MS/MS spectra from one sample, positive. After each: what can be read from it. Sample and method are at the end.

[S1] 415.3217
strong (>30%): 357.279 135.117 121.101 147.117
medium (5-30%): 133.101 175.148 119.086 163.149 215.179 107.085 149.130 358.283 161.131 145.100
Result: The ion is best explained as C27H43O3+. Eluted at 6.0 min.
Fragment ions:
  107.085 C8H11+
  119.086 C9H11+
  121.101 C9H13+
  133.101 C10H13+
  135.117 C10H15+
  145.100 C11H13+
  147.117 C11H15+
  161.131 C12H17+
  163.149 C12H19+
  175.148 C13H19+
  215.179 C16H23+
  357.279 C24H37O2+ loss of C3H6O

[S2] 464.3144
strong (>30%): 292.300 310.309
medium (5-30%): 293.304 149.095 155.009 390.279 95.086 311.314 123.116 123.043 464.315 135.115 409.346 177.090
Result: Likely formula C23H46NO6P ([M+H]+, ion C23H47NO6P+). Eluted at 6.8 min.
Possible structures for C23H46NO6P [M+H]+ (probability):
  CCCCCC=CCC=CCCCCCCCCNCCOP(=O)(O)OCC(O)CO (in silico) 14%
  something else 86%
Fragment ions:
  95.086 C7H11+
  123.043 C7H7O2+
  123.116 C9H15+
  135.115 C10H15+
  149.095 C10H13O+
  155.009 C3H8O5P+
  177.090 C11H13O2+
  292.300 C20H38N+ loss of C3H9O6P
  310.309 C20H40NO+ loss of C3H7O5P
  390.279 C20H41NO4P+ loss of C3H6O2
  464.315 precursor

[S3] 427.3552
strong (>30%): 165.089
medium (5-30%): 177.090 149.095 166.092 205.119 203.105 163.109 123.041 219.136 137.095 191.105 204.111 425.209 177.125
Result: Composition C29H47O2+; not identified further. Class: Prenol lipids. Eluted at 8.2 min.
Possible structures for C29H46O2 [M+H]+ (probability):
  CC(C)=CCCC(C)=CCCC(C)CCCC1(C)CCc2c(C)c(O)c(C)c(C)c2O1 48%
  something else 52%
Fragment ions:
  137.095 C9H13O+
  149.095 C10H13O+
  165.089 C10H13O2+
  177.090 C11H13O2+
  177.125 C12H17O+
  191.105 C12H15O2+
  203.105 C13H15O2+
  219.136 C14H19O2+

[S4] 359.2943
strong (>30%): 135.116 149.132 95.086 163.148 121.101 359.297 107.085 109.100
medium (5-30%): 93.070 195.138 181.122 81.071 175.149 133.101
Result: Composition C24H39O2+; not identified further. Class: Steroids and steroid derivatives. Eluted at 6.9 min.
Fragment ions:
  81.071 C6H9+
  93.070 C7H9+
  95.086 C7H11+
  107.085 C8H11+
  109.100 C8H13+
  121.101 C9H13+
  133.101 C10H13+
  135.116 C10H15+
  149.132 C11H17+
  163.148 C12H19+ loss of C12H20O2
  175.149 C13H19+ loss of C11H20O2
  181.122 C11H17O2+ loss of C13H22
  195.138 C12H19O2+ loss of C12H20
  359.297 precursor

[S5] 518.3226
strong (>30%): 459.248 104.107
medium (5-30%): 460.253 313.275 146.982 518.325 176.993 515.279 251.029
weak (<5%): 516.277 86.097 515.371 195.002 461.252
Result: C24H50NO7P, [M+Na]+: LPC 16:0 or an isomer (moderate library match). Branching and the place of the chain on the backbone are not determined. (lysophosphatidylcholine). Eluted at 6.6 min.
Fragment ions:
  86.097 C5H12N+
  104.107 C5H14NO+
  146.982 C2H5NaO4P+
  313.275 C19H37O3+
  459.248 C21H41NaO7P+ loss of C3H9N
  518.325 precursor

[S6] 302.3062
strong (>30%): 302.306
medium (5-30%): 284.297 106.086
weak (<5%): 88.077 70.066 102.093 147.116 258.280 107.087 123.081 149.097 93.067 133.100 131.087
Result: Composition C18H40NO2+; not identified further. Eluted at 5.9 min.
Fragment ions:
  258.280 C16H36NO+ loss of C2H4O
  284.297 C18H38NO+ loss of H2O
  302.306 precursor

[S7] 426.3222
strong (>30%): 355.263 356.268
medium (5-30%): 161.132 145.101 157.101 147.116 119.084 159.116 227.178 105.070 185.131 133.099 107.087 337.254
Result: [M+NH4]+ of C24H40O5. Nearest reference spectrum cholic acid, C12CCC(C(C)CCC(=O)O)C1(C)C(O)CC1C2C(O)CC2CC(O)CCC21C; the fit is partial, so an isomer is as likely. Class: Lipids and lipid-like molecules / Steroids and steroid derivatives. Eluted at 5.3 min.
Fragment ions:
  105.070 C8H9+
  107.087 C8H11+
  119.084 C9H11+
  133.099 C10H13+
  145.101 C11H13+
  147.116 C11H15+
  157.101 C12H13+
  159.116 C12H15+
  161.132 C12H17+
  185.131 C14H17+
  227.178 C17H23+ loss of C7H21NO5
  337.254 C24H33O+ loss of H11NO4
  355.263 C24H35O2+ loss of H9NO3

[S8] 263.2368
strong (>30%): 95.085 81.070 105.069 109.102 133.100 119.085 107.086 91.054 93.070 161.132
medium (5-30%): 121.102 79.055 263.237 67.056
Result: Composition C18H31O+; not identified further. Eluted at 6.8 min.
Fragment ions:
  67.056 C5H7+ loss of C13H24O
  79.055 C6H7+ loss of C12H24O
  81.070 C6H9+ loss of C12H22O
  91.054 C7H7+ loss of C11H24O
  93.070 C7H9+ loss of C11H22O
  95.085 C7H11+ loss of C11H20O
  105.069 C8H9+ loss of C10H22O
  107.086 C8H11+ loss of C10H20O
  109.102 C8H13+ loss of C10H18O
  119.085 C9H11+ loss of C9H20O
  121.102 C9H13+ loss of C9H18O
  133.100 C10H13+ loss of C8H18O
  161.132 C12H17+ loss of C6H14O
  263.237 precursor

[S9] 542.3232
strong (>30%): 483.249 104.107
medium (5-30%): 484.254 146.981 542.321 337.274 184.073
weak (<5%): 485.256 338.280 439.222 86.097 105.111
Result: Likely formula C26H50NO7P ([M+Na]+, ion C26H50NNaO7P+). Class: Glycerophospholipids. Eluted at 6.4 min.
Fragment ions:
  104.107 C5H14NO+
  146.981 C2H5NaO4P+
  337.274 C21H37O3+
  483.249 C23H41NaO7P+ loss of C3H9N
  542.321 precursor

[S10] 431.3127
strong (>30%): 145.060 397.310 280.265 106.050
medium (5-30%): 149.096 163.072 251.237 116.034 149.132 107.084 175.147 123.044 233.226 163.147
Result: Likely formula C22H42N2O6 ([M+H]+, ion C22H43N2O6+). Class: Carboxylic acids and derivatives. Eluted at 6.6 min.
Possible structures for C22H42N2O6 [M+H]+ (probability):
  N-3-hydroxy-13-methyl-hexadecanoyl glycyl-serine, CC(C)CCCCCCCCCCCC(O)CC(=O)NCC(=O)NC(CO)C(=O)O 30%
  CCCC(C)CCCCCCCCCC(O)CC(=O)NCC(=O)NC(CO)C(=O)O 4%
  CCCCCCCCCCCCCCC(O)CC(=O)NCC(=O)NC(CO)C(=O)O (in silico) 3%
  something else 63%
Fragment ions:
  106.050 C3H8NO3+
  107.084 C8H11+
  116.034 C4H6NO3+
  123.044 C7H7O2+
  145.060 C5H9N2O3+
  149.096 C10H13O+
  149.132 C11H17+
  163.072 C5H11N2O4+
  163.147 C12H19+
  175.147 C13H19+
  233.226 C17H29+ loss of C5H14N2O6
  251.237 C17H31O+ loss of C5H12N2O5
  280.265 C18H34NO+ loss of C4H9NO5

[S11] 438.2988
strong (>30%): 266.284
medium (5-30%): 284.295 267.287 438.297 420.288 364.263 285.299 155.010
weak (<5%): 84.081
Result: [M+H]+ of C21H44NO6P. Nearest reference: LPE O-16:1; the fit is partial. Eluted at 6.7 min.
Fragment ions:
  84.081 C5H10N+
  155.010 C3H8O5P+
  266.284 C18H36N+ loss of C3H9O6P
  284.295 C18H38NO+ loss of C3H7O5P
  364.263 C18H39NO4P+ loss of C3H6O2
  420.288 C21H43NO5P+ loss of H2O
  438.297 precursor

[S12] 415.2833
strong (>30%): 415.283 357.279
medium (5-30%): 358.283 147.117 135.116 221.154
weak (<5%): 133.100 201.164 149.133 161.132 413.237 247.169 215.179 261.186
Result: Composition C24H40NaO4+; not identified further. Class: Steroids and steroid derivatives. Eluted at 6.0 min.
Fragment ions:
  135.116 C10H15+
  147.117 C11H15+
  149.133 C11H17+
  161.132 C12H17+
  201.164 C15H21+
  221.154 C14H21O2+ loss of C10H19NaO2
  247.169 C16H23O2+ loss of C8H17NaO2
  261.186 C17H25O2+ loss of C7H15NaO2
  415.283 precursor

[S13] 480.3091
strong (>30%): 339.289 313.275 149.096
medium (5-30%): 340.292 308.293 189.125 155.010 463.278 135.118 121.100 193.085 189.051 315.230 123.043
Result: [M+H]+ of LPE 18:1, C23H46NO7P (rule-based lipid annotation). Eluted at 6.7 min.
Fragment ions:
  121.100 C9H13+
  123.043 C7H7O2+
  135.118 C10H15+
  149.096 C10H13O+
  155.010 C3H8O5P+
  189.051 C4H14O6P+
  189.125 C13H17O+
  193.085 C11H13O3+
  308.293 C20H38NO+ loss of C3H9O6P
  313.275 C19H37O3+ loss of C4H10NO4P
  315.230 C21H31O2+ loss of C2H16NO5P
  339.289 C21H39O3+ loss of C2H8NO4P
  463.278 C23H44O7P+ loss of NH3

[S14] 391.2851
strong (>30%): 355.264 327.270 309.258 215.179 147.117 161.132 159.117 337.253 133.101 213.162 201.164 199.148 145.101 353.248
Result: 12-Ketolithocholic acid, C24H38O4, [M+H]+, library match (level 2). SMILES CC(CCC(=O)O)C1CCC2C3CCC4CC(O)CCC4(C)C3CC(=O)C12C. Eluted at 5.6 min.
Fragment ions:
  133.101 C10H13+
  145.101 C11H13+
  147.117 C11H15+
  159.117 C12H15+
  161.132 C12H17+
  199.148 C15H19+ loss of C9H20O4
  201.164 C15H21+ loss of C9H18O4
  213.162 C16H21+ loss of C8H18O4
  215.179 C16H23+ loss of C8H16O4
  309.258 C23H33+ loss of CH6O4
  327.270 C23H35O+ loss of CH2O2 + H2O
  337.253 C24H33O+ loss of 3 H2O
  355.264 C24H35O2+ loss of 2 H2O

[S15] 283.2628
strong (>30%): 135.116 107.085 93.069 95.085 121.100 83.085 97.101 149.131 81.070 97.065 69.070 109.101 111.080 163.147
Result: Composition C18H35O2+; not identified further. Class: Fatty Acyls. Eluted at 7.2 min.
Fragment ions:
  69.070 C5H9+
  81.070 C6H9+
  83.085 C6H11+
  93.069 C7H9+ loss of C11H26O2
  95.085 C7H11+ loss of C11H24O2
  97.065 C6H9O+ loss of C12H26O
  97.101 C7H13+ loss of C11H22O2
  107.085 C8H11+ loss of C10H24O2
  109.101 C8H13+ loss of C10H22O2
  111.080 C7H11O+ loss of C11H24O
  121.100 C9H13+ loss of C9H22O2
  135.116 C10H15+ loss of C8H20O2
  149.131 C11H17+ loss of C7H18O2

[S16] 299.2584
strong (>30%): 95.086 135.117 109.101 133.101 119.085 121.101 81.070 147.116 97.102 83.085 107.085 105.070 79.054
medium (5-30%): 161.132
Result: Composition C18H35O3+; not identified further. Eluted at 5.5 min.
Fragment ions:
  79.054 C6H7+
  81.070 C6H9+
  83.085 C6H11+
  95.086 C7H11+
  97.102 C7H13+
  105.070 C8H9+ loss of C10H26O3
  107.085 C8H11+ loss of C10H24O3
  109.101 C8H13+ loss of C10H22O3
  119.085 C9H11+ loss of C9H24O3
  121.101 C9H13+ loss of C9H22O3
  133.101 C10H13+ loss of C8H22O3
  135.117 C10H15+ loss of C8H20O3
  147.116 C11H15+ loss of C7H20O3
  161.132 C12H17+ loss of C6H18O3

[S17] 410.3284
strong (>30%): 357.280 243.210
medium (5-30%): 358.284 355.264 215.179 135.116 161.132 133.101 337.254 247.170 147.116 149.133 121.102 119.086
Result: Tentative: Deoxycholic acid (C24H40O4, [M+NH4]+), C(=O)(O)CCC(C)C1CCC2C3CCC4CC(O)CCC4(C)C3CC(O)C12C, or a close isomer. Alternative with the same formula: ChenoDeoxyCholic acid (CC(CCC(=O)O)C1CCC2C3C(O)CC4CC(O)CCC4(C)C3CCC12C). (Lipids and lipid-like molecules > Steroids and steroid derivatives). Eluted at 6.1 min.
Fragment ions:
  119.086 C9H11+
  121.102 C9H13+
  133.101 C10H13+
  135.116 C10H15+
  147.116 C11H15+
  149.133 C11H17+
  161.132 C12H17+
  215.179 C16H23+ loss of C8H21NO4
  357.280 C24H37O2+ loss of 2 H2O + NH3

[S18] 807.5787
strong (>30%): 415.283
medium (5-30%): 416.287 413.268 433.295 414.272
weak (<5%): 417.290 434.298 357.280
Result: Composition C48H80NaO8+; not identified further. Class: Steroids and steroid derivatives. Eluted at 6.1 min.

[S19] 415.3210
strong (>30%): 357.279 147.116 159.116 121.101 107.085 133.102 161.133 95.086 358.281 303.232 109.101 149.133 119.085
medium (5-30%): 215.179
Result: Composition C27H43O3+; not identified further. Class: Steroids and steroid derivatives. Eluted at 5.7 min.
Fragment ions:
  95.086 C7H11+
  107.085 C8H11+
  109.101 C8H13+
  119.085 C9H11+
  121.101 C9H13+
  133.102 C10H13+
  147.116 C11H15+
  149.133 C11H17+
  159.116 C12H15+
  161.133 C12H17+
  215.179 C16H23+
  303.232 C20H31O2+ loss of C7H12O
  357.279 C24H37O2+ loss of C3H6O

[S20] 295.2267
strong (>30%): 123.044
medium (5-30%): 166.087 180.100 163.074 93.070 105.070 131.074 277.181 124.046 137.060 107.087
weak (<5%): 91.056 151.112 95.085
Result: Composition C18H31O3+; not identified further. Eluted at 5.4 min.
Fragment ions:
  91.056 C7H7+
  93.070 C7H9+
  95.085 C7H11+
  105.070 C8H9+ loss of C10H22O3
  107.087 C8H11+ loss of C10H20O3
  123.044 C7H7O2+ loss of C11H24O
  137.060 C8H9O2+ loss of C10H22O
  151.112 C10H15O+ loss of C8H16O2

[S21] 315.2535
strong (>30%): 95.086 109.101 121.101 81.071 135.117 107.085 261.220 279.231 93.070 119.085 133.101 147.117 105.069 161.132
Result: Likely formula C18H34O4 ([M+H]+, ion C18H35O4+). Eluted at 5.7 min.
Possible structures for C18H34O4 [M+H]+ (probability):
  18-hydroxy-(9,10)-epoxy-octadecanoate, O=C(O)CCCCCCCC1OC1CCCCCCCCO 11%
  something else 89%
Fragment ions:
  81.071 C6H9+
  93.070 C7H9+
  95.086 C7H11+
  105.069 C8H9+
  107.085 C8H11+
  109.101 C8H13+
  119.085 C9H11+ loss of C9H24O4
  121.101 C9H13+ loss of C9H22O4
  133.101 C10H13+ loss of C8H22O4
  135.117 C10H15+ loss of C8H20O4
  147.117 C11H15+ loss of C7H20O4
  161.132 C12H17+ loss of C6H18O4
  261.220 C18H29O+ loss of 3 H2O
  279.231 C18H31O2+ loss of 2 H2O

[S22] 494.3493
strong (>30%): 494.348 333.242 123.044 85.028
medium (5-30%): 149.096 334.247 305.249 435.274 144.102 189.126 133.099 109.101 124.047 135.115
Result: CAR 21:4;O2, C28H47NO6, [M+H]+; acylcarnitine by its class-specific fragments. Eluted at 5.6 min.
Fragment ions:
  85.028 C4H5O2+
  109.101 C8H13+
  123.044 C7H7O2+
  135.115 C10H15+
  144.102 C7H14NO2+
  149.096 C10H13O+
  189.126 C13H17O+
  305.249 C20H33O2+ loss of C8H15NO4
  333.242 C21H33O3+ loss of C7H15NO3
  435.274 C25H39O6+ loss of C3H9N
  494.348 precursor

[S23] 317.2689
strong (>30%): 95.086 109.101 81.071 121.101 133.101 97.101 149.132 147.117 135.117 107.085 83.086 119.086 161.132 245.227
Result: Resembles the [M+H]+ spectrum of 8-hydroxy-8-(3-octyloxiran-2-yl)octanoic acid (CCCCCCCCC1OC1C(O)CCCCCCC(=O)O, m/z 315.2530); the precursor differs by +H2. Ion C18H37O4+, neutral C18H36O4. The scaffold is a hypothesis. Eluted at 5.5 min.
Fragment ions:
  81.071 C6H9+
  83.086 C6H11+
  95.086 C7H11+
  97.101 C7H13+
  107.085 C8H11+
  109.101 C8H13+
  119.086 C9H11+ loss of C9H26O4
  121.101 C9H13+ loss of C9H24O4
  133.101 C10H13+ loss of C8H24O4
  135.117 C10H15+ loss of C8H22O4
  147.117 C11H15+ loss of C7H22O4
  149.132 C11H17+ loss of C7H20O4
  161.132 C12H17+ loss of C6H20O4
  245.227 C18H29+ loss of H8O4

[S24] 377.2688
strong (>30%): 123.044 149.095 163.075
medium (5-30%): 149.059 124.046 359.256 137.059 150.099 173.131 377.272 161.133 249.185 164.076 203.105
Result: Composition C23H37O4+; not identified further. Eluted at 6.9 min.
Fragment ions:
  123.044 C7H7O2+
  137.059 C8H9O2+
  149.059 C9H9O2+
  149.095 C10H13O+
  161.133 C12H17+
  163.075 C10H11O2+
  173.131 C13H17+
  203.105 C13H15O2+ loss of C10H22O2
  249.185 C16H25O2+ loss of C7H12O2
  359.256 C23H35O3+ loss of H2O
  377.272 precursor

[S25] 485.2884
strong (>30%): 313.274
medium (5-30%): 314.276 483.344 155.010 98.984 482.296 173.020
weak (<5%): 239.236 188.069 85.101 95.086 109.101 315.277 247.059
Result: Tentative: LPG 16:0 (C22H45O9P, [M+H]+). Eluted at 6.7 min.
Fragment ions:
  109.101 C8H13+
  155.010 C3H8O5P+
  173.020 C3H10O6P+
  239.236 C16H31O+
  313.274 C19H37O3+ loss of C3H9O6P

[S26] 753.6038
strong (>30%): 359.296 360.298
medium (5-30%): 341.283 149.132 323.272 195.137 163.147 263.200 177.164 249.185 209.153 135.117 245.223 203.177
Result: Composition C48H81O6+; not identified further. Class: Steroids and steroid derivatives. Eluted at 7.0 min.
Fragment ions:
  135.117 C10H15+
  149.132 C11H17+
  163.147 C12H19+
  177.164 C13H21+
  195.137 C12H19O2+
  203.177 C15H23+
  209.153 C13H21O2+
  245.223 C18H29+
  249.185 C16H25O2+
  263.200 C17H27O2+
  323.272 C24H35+
  341.283 C24H37O+
  359.296 C24H39O2+

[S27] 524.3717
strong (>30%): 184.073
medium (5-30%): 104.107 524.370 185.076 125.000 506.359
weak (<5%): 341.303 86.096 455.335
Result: lysophosphatidylcholine; LPC 18:0; C26H54NO7P; [M+H]+. Eluted at 7.3 min.
Fragment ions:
  104.107 C5H14NO+
  125.000 C2H6O4P+
  184.073 C5H15NO4P+
  506.359 C26H53NO6P+ loss of H2O
  524.370 precursor

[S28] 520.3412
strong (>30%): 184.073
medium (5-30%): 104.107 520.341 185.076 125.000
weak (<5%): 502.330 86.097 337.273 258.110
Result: [M+H]+ of LPC 18:2, C26H50NO7P (rule-based lipid annotation). Eluted at 6.4 min.
Fragment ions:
  86.097 C5H12N+
  104.107 C5H14NO+
  125.000 C2H6O4P+
  184.073 C5H15NO4P+
  502.330 C26H49NO6P+ loss of H2O
  520.341 precursor

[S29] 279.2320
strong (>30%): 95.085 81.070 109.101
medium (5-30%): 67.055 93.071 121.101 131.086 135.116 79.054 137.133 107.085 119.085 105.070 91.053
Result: FA 18:3, C18H30O2, [M+H]+ (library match). Belongs to fatty acid. Eluted at 6.6 min.
Fragment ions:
  67.055 C5H7+
  79.054 C6H7+
  81.070 C6H9+ loss of C12H22O2
  91.053 C7H7+ loss of C11H24O2
  93.071 C7H9+ loss of C11H22O2
  95.085 C7H11+ loss of C11H20O2
  105.070 C8H9+ loss of C10H22O2
  107.085 C8H11+ loss of C10H20O2
  109.101 C8H13+ loss of C10H18O2
  119.085 C9H11+ loss of C9H20O2
  121.101 C9H13+ loss of C9H18O2
  131.086 C10H11+ loss of C8H20O2
  135.116 C10H15+ loss of C8H16O2
  137.133 C10H17+ loss of C8H14O2

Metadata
Species: Mus musculus
Acquired on: maXis
Study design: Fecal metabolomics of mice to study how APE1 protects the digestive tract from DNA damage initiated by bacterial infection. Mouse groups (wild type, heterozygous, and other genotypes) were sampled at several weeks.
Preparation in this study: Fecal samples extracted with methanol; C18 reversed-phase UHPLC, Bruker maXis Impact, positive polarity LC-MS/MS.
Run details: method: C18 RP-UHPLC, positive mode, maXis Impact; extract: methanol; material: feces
Study: SEED Mouse Fecal
